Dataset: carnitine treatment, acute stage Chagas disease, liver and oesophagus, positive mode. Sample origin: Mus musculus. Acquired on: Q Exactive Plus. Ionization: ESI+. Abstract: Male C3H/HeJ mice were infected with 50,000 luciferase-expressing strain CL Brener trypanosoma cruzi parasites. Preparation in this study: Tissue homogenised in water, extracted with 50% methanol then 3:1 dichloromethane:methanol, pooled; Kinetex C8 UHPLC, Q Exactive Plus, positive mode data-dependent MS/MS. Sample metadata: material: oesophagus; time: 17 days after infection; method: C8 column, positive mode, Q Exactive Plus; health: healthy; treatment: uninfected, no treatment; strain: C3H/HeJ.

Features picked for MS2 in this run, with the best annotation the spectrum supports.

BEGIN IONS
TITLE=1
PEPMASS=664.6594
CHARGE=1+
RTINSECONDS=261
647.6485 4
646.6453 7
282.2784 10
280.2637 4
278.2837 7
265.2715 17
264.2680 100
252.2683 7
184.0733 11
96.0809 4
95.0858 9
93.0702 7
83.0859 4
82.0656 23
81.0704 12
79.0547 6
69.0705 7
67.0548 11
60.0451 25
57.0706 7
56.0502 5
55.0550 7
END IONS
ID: Level 3: Cer 18:1;O2/25:0 | C43H85NO3 | [M+H]+.
Peaks:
55.0550 C4H7+
56.0502 C3H6N+
57.0706 C4H9+
60.0451 C2H6NO+
67.0548 C5H7+
69.0705 C5H9+
79.0547 C6H7+
81.0704 C6H9+
82.0656 C5H8N+
83.0859 C6H11+
93.0702 C7H9+
95.0858 C7H11+
96.0809 C6H10N+
252.2683 C17H34N+
264.2680 C18H34N+
278.2837 C19H36N+

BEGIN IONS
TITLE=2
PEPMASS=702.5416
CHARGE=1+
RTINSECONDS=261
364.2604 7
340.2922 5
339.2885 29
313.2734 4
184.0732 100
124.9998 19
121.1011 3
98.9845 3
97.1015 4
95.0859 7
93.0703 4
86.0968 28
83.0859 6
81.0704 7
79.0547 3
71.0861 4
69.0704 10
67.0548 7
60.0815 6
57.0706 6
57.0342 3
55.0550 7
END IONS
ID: Ion formula C39H77NO7P+; adduct and structure open. Estimated probability 0.97.
Peaks:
55.0550 C4H7+
57.0706 C4H9+
60.0815 C3H10N+
67.0548 C5H7+
69.0704 C5H9+
81.0704 C6H9+
83.0859 C6H11+
86.0968 C5H12N+
95.0859 C7H11+
124.9998 C2H6O4P+
184.0732 C5H15NO4P+
364.2604 C18H39NO4P+

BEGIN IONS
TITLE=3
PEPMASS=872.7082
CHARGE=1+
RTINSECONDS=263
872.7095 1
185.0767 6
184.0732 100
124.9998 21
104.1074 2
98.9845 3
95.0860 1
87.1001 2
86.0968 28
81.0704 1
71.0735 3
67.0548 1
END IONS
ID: phosphatidylcholine; PC 42:1; C50H98NO8P; [M+H]+.
Peaks:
86.0968 C5H12N+
124.9998 C2H6O4P+
184.0732 C5H15NO4P+
872.7095 C50H99NO8P+ (precursor)

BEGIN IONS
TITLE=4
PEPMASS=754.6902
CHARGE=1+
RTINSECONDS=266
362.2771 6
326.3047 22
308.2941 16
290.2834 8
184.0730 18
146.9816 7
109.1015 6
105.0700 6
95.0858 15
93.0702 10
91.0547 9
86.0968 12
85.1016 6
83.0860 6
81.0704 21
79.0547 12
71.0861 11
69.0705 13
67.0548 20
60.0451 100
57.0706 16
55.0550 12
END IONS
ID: The ion is best explained as C46H92NO6+.
Peaks:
55.0550 C4H7+
57.0706 C4H9+
60.0451 C2H6NO+
67.0548 C5H7+
69.0705 C5H9+
71.0861 C5H11+
79.0547 C6H7+
81.0704 C6H9+
83.0860 C6H11+
85.1016 C6H13+
86.0968 C5H12N+
91.0547 C7H7+
93.0702 C7H9+
95.0858 C7H11+
105.0700 C8H9+
109.1015 C8H13+
184.0730 C9H12O4+•
326.3047 C20H40NO2+

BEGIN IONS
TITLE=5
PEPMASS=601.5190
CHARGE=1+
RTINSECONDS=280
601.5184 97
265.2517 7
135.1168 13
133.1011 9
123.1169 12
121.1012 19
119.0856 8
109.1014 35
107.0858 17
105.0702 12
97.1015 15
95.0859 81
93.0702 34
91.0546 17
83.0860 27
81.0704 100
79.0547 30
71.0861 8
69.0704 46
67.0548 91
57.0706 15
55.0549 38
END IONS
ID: Ion formula C39H69O4+; adduct and structure open. Estimated probability 0.99.
Peaks:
55.0549 C4H7+
57.0706 C4H9+
67.0548 C5H7+
69.0704 C5H9+
71.0861 C5H11+
79.0547 C6H7+
81.0704 C6H9+
83.0860 C6H11+
91.0546 C7H7+
93.0702 C7H9+
95.0859 C7H11+
97.1015 C7H13+
105.0702 C8H9+
107.0858 C8H11+
109.1014 C8H13+
119.0856 C9H11+
123.1169 C9H15+
133.1011 C10H13+
135.1168 C10H15+
601.5184 C39H69O4+ (precursor)

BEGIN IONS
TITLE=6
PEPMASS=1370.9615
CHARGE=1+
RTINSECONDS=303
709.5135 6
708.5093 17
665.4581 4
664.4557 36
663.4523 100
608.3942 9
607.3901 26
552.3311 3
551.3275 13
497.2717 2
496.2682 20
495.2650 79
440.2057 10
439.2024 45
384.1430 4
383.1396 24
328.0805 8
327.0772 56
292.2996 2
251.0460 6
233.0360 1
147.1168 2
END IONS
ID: Not annotated.

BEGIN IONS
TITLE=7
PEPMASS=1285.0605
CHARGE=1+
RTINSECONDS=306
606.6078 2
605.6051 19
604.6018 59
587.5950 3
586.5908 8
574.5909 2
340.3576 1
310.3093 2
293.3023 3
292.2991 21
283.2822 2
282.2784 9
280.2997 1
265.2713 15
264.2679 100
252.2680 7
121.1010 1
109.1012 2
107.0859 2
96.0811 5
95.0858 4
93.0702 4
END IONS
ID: Not annotated.

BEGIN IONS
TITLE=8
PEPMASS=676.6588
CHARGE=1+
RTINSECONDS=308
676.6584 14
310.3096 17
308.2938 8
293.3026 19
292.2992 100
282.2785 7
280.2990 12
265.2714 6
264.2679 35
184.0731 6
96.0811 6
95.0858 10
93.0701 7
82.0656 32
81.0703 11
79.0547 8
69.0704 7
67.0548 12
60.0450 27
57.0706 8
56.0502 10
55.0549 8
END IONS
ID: ceramide; Cer 44:2;O2; C44H85NO3; [M+H]+.
Peaks:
55.0549 C4H7+
56.0502 C3H6N+
57.0706 C4H9+
60.0450 C2H6NO+
67.0548 C5H7+
69.0704 C5H9+
79.0547 C6H7+
81.0703 C6H9+
82.0656 C5H8N+
93.0701 C7H9+
95.0858 C7H11+
96.0811 C6H10N+
282.2785 C18H36NO+
676.6584 C44H86NO3+ (precursor)

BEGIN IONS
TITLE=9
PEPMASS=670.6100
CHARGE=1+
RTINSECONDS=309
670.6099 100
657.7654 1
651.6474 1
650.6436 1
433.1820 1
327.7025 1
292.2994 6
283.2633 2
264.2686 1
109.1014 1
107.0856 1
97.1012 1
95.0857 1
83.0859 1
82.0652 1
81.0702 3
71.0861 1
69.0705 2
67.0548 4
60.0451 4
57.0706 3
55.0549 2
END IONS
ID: [M+Na]+ of Cer 42:2;O2, C42H81NO3. Another ion of the same compound would help confirm this. Estimated probability 0.92.
Peaks:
55.0549 C4H7+
57.0706 C4H9+
60.0451 C2H6NO+
67.0548 C5H7+
69.0705 C5H9+
71.0861 C5H11+
81.0702 C6H9+
82.0652 C5H8N+
83.0859 C6H11+
95.0857 C7H11+
97.1012 C7H13+
107.0856 C8H11+
109.1014 C8H13+
264.2686 C18H34N+
283.2633 C18H35O2+
670.6099 C42H81NNaO3+ (precursor)

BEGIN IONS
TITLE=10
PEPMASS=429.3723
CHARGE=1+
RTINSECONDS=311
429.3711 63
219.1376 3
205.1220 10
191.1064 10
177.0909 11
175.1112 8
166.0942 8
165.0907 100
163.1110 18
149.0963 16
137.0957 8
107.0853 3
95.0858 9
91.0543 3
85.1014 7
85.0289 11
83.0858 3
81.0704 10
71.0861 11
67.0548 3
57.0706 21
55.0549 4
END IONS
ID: Unassigned.

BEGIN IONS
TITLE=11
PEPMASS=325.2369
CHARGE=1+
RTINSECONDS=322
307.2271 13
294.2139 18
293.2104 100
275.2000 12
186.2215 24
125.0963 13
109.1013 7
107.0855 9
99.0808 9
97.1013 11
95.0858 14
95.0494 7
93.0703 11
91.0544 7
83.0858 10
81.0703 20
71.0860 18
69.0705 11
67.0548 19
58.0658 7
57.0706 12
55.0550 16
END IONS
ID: Likely formula C19H32O4 ([M+H]+, ion C19H33O4+). Estimated probability 0.86.
Peaks:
55.0550 C4H7+
57.0706 C4H9+
67.0548 C5H7+
69.0705 C5H9+
71.0860 C5H11+
81.0703 C6H9+
83.0858 C6H11+
91.0544 C7H7+
93.0703 C7H9+
95.0494 C6H7O+
95.0858 C7H11+
97.1013 C7H13+
99.0808 C6H11O+
107.0855 C8H11+
109.1013 C8H13+
125.0963 C8H13O+
275.2000 C18H27O2+ (CH6O2 lost)
293.2104 C18H29O3+ (CH4O lost)
307.2271 C19H31O3+ (H2O lost)

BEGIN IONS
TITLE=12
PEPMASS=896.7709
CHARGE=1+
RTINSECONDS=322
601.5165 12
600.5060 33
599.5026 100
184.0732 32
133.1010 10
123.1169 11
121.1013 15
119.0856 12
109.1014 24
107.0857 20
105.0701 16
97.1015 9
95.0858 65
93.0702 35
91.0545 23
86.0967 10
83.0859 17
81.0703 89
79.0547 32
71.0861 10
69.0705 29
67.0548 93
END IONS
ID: Precursor ion composition C57H102NO6+; no structure assigned.
Peaks:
67.0548 C5H7+
69.0705 C5H9+
71.0861 C5H11+
79.0547 C6H7+
81.0703 C6H9+
83.0859 C6H11+
86.0967 C5H12N+
91.0545 C7H7+
93.0702 C7H9+
95.0858 C7H11+
97.1015 C7H13+
105.0701 C8H9+
107.0857 C8H11+
109.1014 C8H13+
119.0856 C9H11+
123.1169 C9H15+
133.1010 C10H13+
184.0732 C9H12O4+•
599.5026 C39H67O4+
